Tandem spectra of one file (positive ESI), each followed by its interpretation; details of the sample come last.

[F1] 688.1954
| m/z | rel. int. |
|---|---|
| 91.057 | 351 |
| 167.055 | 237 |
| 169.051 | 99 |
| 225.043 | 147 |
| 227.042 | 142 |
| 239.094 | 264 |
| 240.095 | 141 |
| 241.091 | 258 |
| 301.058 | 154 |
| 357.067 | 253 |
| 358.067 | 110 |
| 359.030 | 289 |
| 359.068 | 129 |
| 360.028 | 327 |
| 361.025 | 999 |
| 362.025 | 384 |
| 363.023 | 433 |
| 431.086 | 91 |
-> No annotation. RT 23.8 min.

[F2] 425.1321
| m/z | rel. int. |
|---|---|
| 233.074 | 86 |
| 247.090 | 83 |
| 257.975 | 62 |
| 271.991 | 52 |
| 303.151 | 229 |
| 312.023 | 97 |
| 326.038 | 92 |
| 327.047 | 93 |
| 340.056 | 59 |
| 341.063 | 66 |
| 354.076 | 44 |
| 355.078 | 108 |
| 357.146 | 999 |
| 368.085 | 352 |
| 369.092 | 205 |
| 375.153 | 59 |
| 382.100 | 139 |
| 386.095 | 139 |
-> Unknown. RT 24.7 min.

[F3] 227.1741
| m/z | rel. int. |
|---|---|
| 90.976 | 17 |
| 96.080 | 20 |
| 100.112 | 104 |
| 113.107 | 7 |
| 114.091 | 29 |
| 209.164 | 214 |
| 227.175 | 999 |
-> Ion formula C12H23N2O2+; adduct and structure open. (p = 0.99). RT 24.4 min.
Assigned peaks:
  227.175 precursor
  209.164 C12H21N2O+ loss of H2O
  114.091 C6H12NO+
  100.112 C6H14N+
  96.080 C6H10N+

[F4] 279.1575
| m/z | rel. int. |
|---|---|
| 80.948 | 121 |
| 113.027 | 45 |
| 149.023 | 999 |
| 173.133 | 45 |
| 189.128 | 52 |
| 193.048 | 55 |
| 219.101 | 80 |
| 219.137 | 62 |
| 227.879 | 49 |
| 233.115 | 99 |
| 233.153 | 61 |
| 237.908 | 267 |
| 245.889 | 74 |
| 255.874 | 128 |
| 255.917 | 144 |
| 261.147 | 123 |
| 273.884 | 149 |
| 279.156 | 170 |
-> Likely formula C16H22O4 ([M+H]+, ion C16H23O4+). Class: Benzene and substituted derivatives. (p = 0.96). RT 26.0 min.
Ranked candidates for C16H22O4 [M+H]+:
  Dibutyl phthalate, CCCCOC(=O)c1ccccc1C(=O)OCCCC (0.30)
  Diisobutyl phthalate, CC(C)COC(=O)c1ccccc1C(=O)OCC(C)C (0.09)
  MEHP, CCCCC(CC)COC(=O)c1ccccc1C(=O)O (0.03)
  Octyl hydrogen phthalate, CCCCCCCCOC(=O)c1ccccc1C(=O)O (0.03)
  not listed (0.55)
Assigned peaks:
  279.156 precursor
  261.147 C16H21O3+ loss of H2O
  233.153 C15H21O2+ loss of CH2O2
  219.137 C14H19O2+ loss of C2H4O2
  219.101 C13H15O3+ loss of C3H8O
  193.048 C10H9O4+ loss of C6H14
  173.133 C13H17+
  149.023 C8H5O3+

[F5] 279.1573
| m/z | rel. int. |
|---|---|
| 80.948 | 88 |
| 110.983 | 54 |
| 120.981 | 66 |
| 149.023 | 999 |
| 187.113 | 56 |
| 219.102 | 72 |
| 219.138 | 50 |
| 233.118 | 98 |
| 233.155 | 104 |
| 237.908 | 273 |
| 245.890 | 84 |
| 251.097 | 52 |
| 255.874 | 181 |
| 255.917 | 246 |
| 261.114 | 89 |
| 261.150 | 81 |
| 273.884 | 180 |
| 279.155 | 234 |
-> Likely formula C16H22O4 ([M+H]+, ion C16H23O4+). Class: Benzene and substituted derivatives. (p = 0.97). RT 25.8 min.
Ranked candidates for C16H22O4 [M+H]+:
  Dibutyl phthalate, CCCCOC(=O)c1ccccc1C(=O)OCCCC (0.30)
  Diisobutyl phthalate, CC(C)COC(=O)c1ccccc1C(=O)OCC(C)C (0.09)
  MEHP, CCCCC(CC)COC(=O)c1ccccc1C(=O)O (0.03)
  Octyl hydrogen phthalate, CCCCCCCCOC(=O)c1ccccc1C(=O)O (0.03)
  not listed (0.55)
Assigned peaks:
  219.138 C14H19O2+ loss of C2H4O2
  149.023 C8H5O3+

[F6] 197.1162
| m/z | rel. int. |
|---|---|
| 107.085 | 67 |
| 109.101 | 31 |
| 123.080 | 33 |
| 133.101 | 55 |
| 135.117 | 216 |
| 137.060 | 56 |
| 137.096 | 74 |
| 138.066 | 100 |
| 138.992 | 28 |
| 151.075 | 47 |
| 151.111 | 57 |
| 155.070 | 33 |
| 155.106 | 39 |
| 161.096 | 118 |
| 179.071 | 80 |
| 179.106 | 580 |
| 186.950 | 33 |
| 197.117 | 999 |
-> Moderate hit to Loliolide, CC1(C)CC(O)CC2(C)OC(=O)C=C12; C11H16O3 as [M+H]+. The formula is firmer than the structure. RT 25.5 min.
Assigned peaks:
  197.117 precursor
  179.106 C11H15O2+ loss of H2O
  161.096 C11H13O+ loss of 2 H2O
  151.111 C10H15O+ loss of CH2O2
  151.075 C9H11O2+ loss of C2H6O
  137.096 C9H13O+ loss of C2H4O2
  137.060 C8H9O2+ loss of C3H8O
  135.117 C10H15+ loss of CH2O3
  133.101 C10H13+ loss of CH2O2 + H2O
  123.080 C8H11O+ loss of C3H6O2
  109.101 C8H13+ loss of C3H4O3
  107.085 C8H11+ loss of C3H6O3

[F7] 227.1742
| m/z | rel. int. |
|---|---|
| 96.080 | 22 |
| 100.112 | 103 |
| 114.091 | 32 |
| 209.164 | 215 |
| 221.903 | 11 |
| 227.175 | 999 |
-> Likely formula C12H22N2O2 ([M+H]+, ion C12H23N2O2+). (p = 0.93). RT 25.1 min.
Ranked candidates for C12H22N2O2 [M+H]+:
  1,8-diazacyclotetradeca-7,14-diene-7,14-diol, OC1=NCCCCCC(O)=NCCCCC1 (0.41)
  1,8-diazacyclotetradecane-2,7-dione, O=C1CCCCC(=O)NCCCCCCN1 (0.11)
  6-(3,4,5,6-tetrahydro-2H-azepin-7-ylamino)hexanoic acid, O=C(O)CCCCCNC1=NCCCCC1 (0.06)
  not listed (0.42)
Assigned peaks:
  227.175 precursor
  209.164 C12H21N2O+ loss of H2O
  114.091 C6H12NO+
  100.112 C6H14N+
  96.080 C6H10N+

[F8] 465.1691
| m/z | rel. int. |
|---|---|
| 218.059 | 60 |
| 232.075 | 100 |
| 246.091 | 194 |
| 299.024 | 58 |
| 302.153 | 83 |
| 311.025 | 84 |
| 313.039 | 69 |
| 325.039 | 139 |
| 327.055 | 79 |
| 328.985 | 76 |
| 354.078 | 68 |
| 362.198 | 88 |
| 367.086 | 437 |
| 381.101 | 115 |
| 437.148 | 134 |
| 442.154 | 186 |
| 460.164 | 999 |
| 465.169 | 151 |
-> No confident match or formula. RT 24.7 min.

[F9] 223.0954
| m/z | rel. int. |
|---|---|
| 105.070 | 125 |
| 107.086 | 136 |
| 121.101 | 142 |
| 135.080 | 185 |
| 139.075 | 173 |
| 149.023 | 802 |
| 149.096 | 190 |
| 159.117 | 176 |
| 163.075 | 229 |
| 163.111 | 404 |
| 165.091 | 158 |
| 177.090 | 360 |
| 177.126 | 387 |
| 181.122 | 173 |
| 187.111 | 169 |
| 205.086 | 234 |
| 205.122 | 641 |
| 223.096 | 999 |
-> Likely formula C12H14O4 ([M+H]+, ion C12H15O4+). (p = 0.97). RT 25.9 min.
Ranked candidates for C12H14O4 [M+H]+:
  Diethyl phthalate, CCOC(=O)c1ccccc1C(=O)OCC (0.18)
  Monobutyl phthalate, CCCCOC(=O)c1ccccc1C(=O)O (0.06)
  not listed (0.76)
Assigned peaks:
  223.096 precursor
  177.090 C11H13O2+ loss of CH2O2
  165.091 C10H13O2+ loss of C2H2O2
  163.075 C10H11O2+ loss of C2H4O2
  149.096 C10H13O+ loss of C2H2O3
  149.023 C8H5O3+ loss of C4H10O
  139.075 C8H11O2+ loss of C4H4O2
  135.080 C9H11O+ loss of C3H4O3
  121.101 C9H13+
  107.086 C8H11+
  105.070 C8H9+

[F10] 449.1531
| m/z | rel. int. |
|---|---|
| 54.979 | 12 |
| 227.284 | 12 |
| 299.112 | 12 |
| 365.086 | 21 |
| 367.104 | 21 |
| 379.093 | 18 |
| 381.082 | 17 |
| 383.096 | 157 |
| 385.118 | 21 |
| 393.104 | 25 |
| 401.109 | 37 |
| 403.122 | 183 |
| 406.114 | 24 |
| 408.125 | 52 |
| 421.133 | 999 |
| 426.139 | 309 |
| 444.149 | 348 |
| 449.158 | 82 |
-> No confident match or formula. RT 24.9 min.

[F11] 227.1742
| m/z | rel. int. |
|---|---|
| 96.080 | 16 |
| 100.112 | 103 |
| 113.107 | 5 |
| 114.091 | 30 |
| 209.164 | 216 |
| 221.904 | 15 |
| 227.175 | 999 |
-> Likely formula C12H22N2O2 ([M+H]+, ion C12H23N2O2+). (p = 0.93). RT 25.5 min.
Ranked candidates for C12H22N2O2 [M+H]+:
  1,8-diazacyclotetradeca-7,14-diene-7,14-diol, OC1=NCCCCCC(O)=NCCCCC1 (0.41)
  1,8-diazacyclotetradecane-2,7-dione, O=C1CCCCC(=O)NCCCCCCN1 (0.11)
  6-(3,4,5,6-tetrahydro-2H-azepin-7-ylamino)hexanoic acid, O=C(O)CCCCCNC1=NCCCCC1 (0.06)
  not listed (0.42)
Assigned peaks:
  227.175 precursor
  209.164 C12H21N2O+ loss of H2O
  114.091 C6H12NO+
  100.112 C6H14N+
  96.080 C6H10N+

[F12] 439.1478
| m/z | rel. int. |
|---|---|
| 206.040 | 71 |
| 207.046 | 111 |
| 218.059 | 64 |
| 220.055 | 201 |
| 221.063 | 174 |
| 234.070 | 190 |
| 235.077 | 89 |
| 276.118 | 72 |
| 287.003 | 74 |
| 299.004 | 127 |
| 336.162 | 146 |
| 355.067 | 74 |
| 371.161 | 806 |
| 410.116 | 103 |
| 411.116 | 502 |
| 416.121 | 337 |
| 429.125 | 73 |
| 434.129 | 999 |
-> Unassigned. RT 24.7 min.

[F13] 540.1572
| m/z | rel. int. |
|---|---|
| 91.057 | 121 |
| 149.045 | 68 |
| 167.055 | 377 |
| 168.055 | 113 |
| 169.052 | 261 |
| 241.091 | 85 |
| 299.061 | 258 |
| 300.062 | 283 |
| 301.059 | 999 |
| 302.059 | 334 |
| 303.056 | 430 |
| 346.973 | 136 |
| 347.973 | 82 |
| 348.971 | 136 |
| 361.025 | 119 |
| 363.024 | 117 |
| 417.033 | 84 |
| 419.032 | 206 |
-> Unknown. RT 23.6 min.

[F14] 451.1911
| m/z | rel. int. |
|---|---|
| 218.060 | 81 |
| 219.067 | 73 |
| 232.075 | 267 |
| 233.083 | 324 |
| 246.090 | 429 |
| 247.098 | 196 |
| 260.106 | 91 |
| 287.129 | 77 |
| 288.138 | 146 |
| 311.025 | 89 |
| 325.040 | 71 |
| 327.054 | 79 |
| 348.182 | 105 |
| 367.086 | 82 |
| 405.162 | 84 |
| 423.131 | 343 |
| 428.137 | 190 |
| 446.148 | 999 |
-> Not annotated. RT 24.7 min.

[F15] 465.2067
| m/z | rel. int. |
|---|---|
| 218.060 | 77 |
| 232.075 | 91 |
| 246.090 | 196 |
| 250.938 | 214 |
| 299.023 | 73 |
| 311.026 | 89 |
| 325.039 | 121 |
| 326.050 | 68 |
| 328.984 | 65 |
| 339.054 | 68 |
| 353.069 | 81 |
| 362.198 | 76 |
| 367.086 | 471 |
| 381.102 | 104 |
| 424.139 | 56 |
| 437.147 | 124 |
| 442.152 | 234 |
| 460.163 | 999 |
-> Unassigned. RT 24.8 min.

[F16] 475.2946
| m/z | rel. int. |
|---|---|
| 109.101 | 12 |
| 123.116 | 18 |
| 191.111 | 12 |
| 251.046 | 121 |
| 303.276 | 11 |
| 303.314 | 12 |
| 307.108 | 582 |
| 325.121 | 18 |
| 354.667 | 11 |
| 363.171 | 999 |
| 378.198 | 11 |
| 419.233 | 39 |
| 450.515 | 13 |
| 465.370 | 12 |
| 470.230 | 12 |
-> Likely formula C28H43O4P ([M+H]+, ion C28H44O4P+). (p = 0.98). RT 23.3 min.
Ranked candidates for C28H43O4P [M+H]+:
  bis(2,4-ditert-butylphenyl) hydrogen phosphate, CC(C)(C)c1ccc(OP(=O)(O)Oc2ccc(C(C)(C)C)cc2C(C)(C)C)c(C(C)(C)C)c1 (0.58)
  not listed (0.42)
Assigned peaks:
  363.171 C20H28O4P+
  307.108 C16H20O4P+
  251.046 C12H12O4P+

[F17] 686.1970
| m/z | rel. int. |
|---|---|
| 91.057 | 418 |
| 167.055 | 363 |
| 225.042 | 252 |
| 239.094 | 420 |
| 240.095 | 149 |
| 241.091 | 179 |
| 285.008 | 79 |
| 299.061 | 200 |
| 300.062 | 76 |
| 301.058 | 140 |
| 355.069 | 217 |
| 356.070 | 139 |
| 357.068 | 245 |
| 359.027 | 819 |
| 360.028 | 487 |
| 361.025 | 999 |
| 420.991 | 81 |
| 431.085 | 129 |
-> No confident match or formula. RT 24.0 min.

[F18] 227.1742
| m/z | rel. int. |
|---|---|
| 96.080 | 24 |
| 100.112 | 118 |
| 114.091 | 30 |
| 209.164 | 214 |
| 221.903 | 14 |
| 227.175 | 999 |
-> Likely formula C12H22N2O2 ([M+H]+, ion C12H23N2O2+). (p = 0.93). RT 25.5 min.
Ranked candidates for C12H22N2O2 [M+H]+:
  1,8-diazacyclotetradeca-7,14-diene-7,14-diol, OC1=NCCCCCC(O)=NCCCCC1 (0.41)
  1,8-diazacyclotetradecane-2,7-dione, O=C1CCCCC(=O)NCCCCCCN1 (0.11)
  6-(3,4,5,6-tetrahydro-2H-azepin-7-ylamino)hexanoic acid, O=C(O)CCCCCNC1=NCCCCC1 (0.06)
  not listed (0.42)
Assigned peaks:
  227.175 precursor
  209.164 C12H21N2O+ loss of H2O
  114.091 C6H12NO+
  100.112 C6H14N+
  96.080 C6H10N+

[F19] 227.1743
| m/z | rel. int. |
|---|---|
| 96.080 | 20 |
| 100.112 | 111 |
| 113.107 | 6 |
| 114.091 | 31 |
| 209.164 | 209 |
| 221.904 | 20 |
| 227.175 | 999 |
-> Likely formula C12H22N2O2 ([M+H]+, ion C12H23N2O2+). (p = 0.93). RT 25.9 min.
Ranked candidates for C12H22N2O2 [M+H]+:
  1,8-diazacyclotetradeca-7,14-diene-7,14-diol, OC1=NCCCCCC(O)=NCCCCC1 (0.41)
  1,8-diazacyclotetradecane-2,7-dione, O=C1CCCCC(=O)NCCCCCCN1 (0.11)
  6-(3,4,5,6-tetrahydro-2H-azepin-7-ylamino)hexanoic acid, O=C(O)CCCCCNC1=NCCCCC1 (0.06)
  not listed (0.42)
Assigned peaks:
  227.175 precursor
  209.164 C12H21N2O+ loss of H2O
  114.091 C6H12NO+
  100.112 C6H14N+
  96.080 C6H10N+

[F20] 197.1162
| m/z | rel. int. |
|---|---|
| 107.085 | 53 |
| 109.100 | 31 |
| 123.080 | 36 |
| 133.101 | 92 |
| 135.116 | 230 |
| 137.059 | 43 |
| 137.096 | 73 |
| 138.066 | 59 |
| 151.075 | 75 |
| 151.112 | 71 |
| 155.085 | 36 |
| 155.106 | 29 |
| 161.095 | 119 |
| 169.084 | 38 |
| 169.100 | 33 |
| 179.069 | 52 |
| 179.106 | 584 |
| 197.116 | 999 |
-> Level 3: C11H16O3 | [M+H]+ | Loliolide or isomer | CC1(C)CC(O)CC2(C)OC(=O)C=C12. (Benzofurans). RT 25.8 min.
Assigned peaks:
  197.116 precursor
  179.106 C11H15O2+ loss of H2O
  161.095 C11H13O+ loss of 2 H2O
  151.112 C10H15O+ loss of CH2O2
  151.075 C9H11O2+ loss of C2H6O
  137.096 C9H13O+ loss of C2H4O2
  137.059 C8H9O2+ loss of C3H8O
  135.116 C10H15+ loss of CH2O3
  133.101 C10H13+ loss of CH2O2 + H2O
  123.080 C8H11O+ loss of C3H6O2
  109.100 C8H13+ loss of C3H4O3
  107.085 C8H11+ loss of C3H6O3

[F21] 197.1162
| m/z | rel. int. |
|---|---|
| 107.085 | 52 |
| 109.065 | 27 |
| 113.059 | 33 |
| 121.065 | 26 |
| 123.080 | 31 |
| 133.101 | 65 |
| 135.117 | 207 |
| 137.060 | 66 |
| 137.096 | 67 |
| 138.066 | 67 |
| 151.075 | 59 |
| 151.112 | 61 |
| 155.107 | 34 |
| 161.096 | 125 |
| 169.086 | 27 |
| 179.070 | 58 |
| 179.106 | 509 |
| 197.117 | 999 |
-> Tentative: Loliolide (C11H16O3, [M+H]+), CC1(C)CC(O)CC2(C)OC(=O)C=C12, or a close isomer. (Organoheterocyclic compounds / Benzofurans). RT 25.6 min.
Assigned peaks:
  197.117 precursor
  179.106 C11H15O2+ loss of H2O
  161.096 C11H13O+ loss of 2 H2O
  151.112 C10H15O+ loss of CH2O2
  151.075 C9H11O2+ loss of C2H6O
  137.096 C9H13O+ loss of C2H4O2
  137.060 C8H9O2+ loss of C3H8O
  135.117 C10H15+ loss of CH2O3
  133.101 C10H13+ loss of CH2O2 + H2O
  123.080 C8H11O+ loss of C3H6O2
  121.065 C8H9O+ loss of C3H8O2
  113.059 C6H9O2+ loss of C5H8O
  109.065 C7H9O+ loss of C4H8O2
  107.085 C8H11+ loss of C3H6O3

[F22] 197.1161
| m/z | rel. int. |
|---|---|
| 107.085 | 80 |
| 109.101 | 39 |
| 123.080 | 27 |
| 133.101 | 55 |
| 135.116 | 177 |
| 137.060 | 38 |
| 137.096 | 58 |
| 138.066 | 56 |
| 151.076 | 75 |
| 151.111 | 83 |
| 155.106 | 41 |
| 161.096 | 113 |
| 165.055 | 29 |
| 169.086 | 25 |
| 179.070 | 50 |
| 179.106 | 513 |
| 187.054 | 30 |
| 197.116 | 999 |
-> C11H16O3, [M+H]+: Loliolide or an isomer (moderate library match). CC12CC(O)CC(C)(C)C1=CC(=O)O2. RT 26.0 min.
Assigned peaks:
  197.116 precursor
  179.106 C11H15O2+ loss of H2O
  161.096 C11H13O+ loss of 2 H2O
  151.111 C10H15O+ loss of CH2O2
  151.076 C9H11O2+ loss of C2H6O
  137.096 C9H13O+ loss of C2H4O2
  137.060 C8H9O2+ loss of C3H8O
  135.116 C10H15+ loss of CH2O3
  133.101 C10H13+ loss of CH2O2 + H2O
  123.080 C8H11O+ loss of C3H6O2
  109.101 C8H13+ loss of C3H4O3
  107.085 C8H11+ loss of C3H6O3

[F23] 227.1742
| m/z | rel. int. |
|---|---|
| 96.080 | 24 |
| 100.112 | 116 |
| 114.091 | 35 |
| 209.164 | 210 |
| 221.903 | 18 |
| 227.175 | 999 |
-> Ion formula C12H23N2O2+; adduct and structure open. (p = 0.99). RT 25.7 min.
Assigned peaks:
  227.175 precursor
  209.164 C12H21N2O+ loss of H2O
  114.091 C6H12NO+
  100.112 C6H14N+
  96.080 C6H10N+

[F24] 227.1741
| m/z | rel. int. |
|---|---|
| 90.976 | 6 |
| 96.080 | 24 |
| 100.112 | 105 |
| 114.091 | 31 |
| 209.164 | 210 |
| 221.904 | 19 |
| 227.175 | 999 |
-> Likely formula C12H22N2O2 ([M+H]+, ion C12H23N2O2+). (p = 0.93). RT 25.9 min.
Ranked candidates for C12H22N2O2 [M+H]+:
  1,8-diazacyclotetradeca-7,14-diene-7,14-diol, OC1=NCCCCCC(O)=NCCCCC1 (0.40)
  1,8-diazacyclotetradecane-2,7-dione, O=C1CCCCC(=O)NCCCCCCN1 (0.11)
  6-(3,4,5,6-tetrahydro-2H-azepin-7-ylamino)hexanoic acid, O=C(O)CCCCCNC1=NCCCCC1 (0.06)
  not listed (0.43)
Assigned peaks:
  227.175 precursor
  209.164 C12H21N2O+ loss of H2O
  114.091 C6H12NO+
  100.112 C6H14N+
  96.080 C6H10N+

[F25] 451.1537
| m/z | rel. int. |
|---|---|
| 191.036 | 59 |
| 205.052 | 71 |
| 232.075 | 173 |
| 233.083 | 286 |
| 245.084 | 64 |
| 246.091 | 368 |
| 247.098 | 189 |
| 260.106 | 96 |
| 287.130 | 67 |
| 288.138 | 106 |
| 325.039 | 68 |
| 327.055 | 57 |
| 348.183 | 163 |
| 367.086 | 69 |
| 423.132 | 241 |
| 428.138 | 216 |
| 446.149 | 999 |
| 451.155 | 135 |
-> No confident match or formula. RT 24.7 min.

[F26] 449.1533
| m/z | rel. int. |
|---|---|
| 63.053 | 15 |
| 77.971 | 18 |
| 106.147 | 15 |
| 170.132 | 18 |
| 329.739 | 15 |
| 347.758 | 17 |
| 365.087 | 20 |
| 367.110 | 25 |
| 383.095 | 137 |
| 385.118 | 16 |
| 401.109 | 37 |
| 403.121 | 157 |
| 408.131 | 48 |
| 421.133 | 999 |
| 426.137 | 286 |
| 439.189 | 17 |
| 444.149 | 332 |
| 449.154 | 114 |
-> Unknown. RT 24.9 min.

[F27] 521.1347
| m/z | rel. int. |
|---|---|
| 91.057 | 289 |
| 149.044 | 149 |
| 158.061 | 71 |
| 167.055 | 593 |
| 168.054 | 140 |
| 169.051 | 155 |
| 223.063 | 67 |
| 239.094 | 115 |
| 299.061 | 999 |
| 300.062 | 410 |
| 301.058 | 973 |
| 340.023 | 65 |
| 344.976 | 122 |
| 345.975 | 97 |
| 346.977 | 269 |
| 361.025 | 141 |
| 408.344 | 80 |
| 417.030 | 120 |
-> Unknown. RT 23.7 min.

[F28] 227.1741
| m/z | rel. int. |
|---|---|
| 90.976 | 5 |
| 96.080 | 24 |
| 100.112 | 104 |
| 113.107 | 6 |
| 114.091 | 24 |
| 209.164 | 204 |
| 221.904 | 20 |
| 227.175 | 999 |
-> Ion formula C12H23N2O2+; adduct and structure open. (p = 0.99). RT 25.7 min.
Assigned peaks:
  227.175 precursor
  209.164 C12H21N2O+ loss of H2O
  114.091 C6H12NO+
  100.112 C6H14N+
  96.080 C6H10N+

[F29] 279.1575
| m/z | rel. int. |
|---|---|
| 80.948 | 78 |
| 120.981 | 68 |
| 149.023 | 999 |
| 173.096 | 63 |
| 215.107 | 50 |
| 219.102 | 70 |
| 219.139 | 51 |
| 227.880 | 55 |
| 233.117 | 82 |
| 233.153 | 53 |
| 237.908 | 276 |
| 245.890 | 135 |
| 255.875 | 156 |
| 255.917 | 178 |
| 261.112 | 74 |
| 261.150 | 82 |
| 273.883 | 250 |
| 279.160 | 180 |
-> Likely formula C16H22O4 ([M+H]+, ion C16H23O4+). Class: Benzene and substituted derivatives. (p = 0.97). RT 25.6 min.
Ranked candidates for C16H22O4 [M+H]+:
  Dibutyl phthalate, CCCCOC(=O)c1ccccc1C(=O)OCCCC (0.30)
  Diisobutyl phthalate, CC(C)COC(=O)c1ccccc1C(=O)OCC(C)C (0.09)
  MEHP, CCCCC(CC)COC(=O)c1ccccc1C(=O)O (0.03)
  Octyl hydrogen phthalate, CCCCCCCCOC(=O)c1ccccc1C(=O)O (0.03)
  not listed (0.55)
Assigned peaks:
  279.160 precursor
  233.153 C15H21O2+ loss of CH2O2
  215.107 C14H15O2+ loss of C2H8O2
  173.096 C12H13O+
  149.023 C8H5O3+

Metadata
Source given for the study: environmental samples
Instrument: LTQ Orbitrap Elite
Preparation in this study: 1 L bulk water filtered (0.2 um), dissolved organic matter extracted by solid phase extraction on PPL (200 mg); LTQ Orbitrap Elite LC-MS.
Material: bulk seawater dissolved organic matter
Extract: solid phase extraction, PPL 200 mg
Project: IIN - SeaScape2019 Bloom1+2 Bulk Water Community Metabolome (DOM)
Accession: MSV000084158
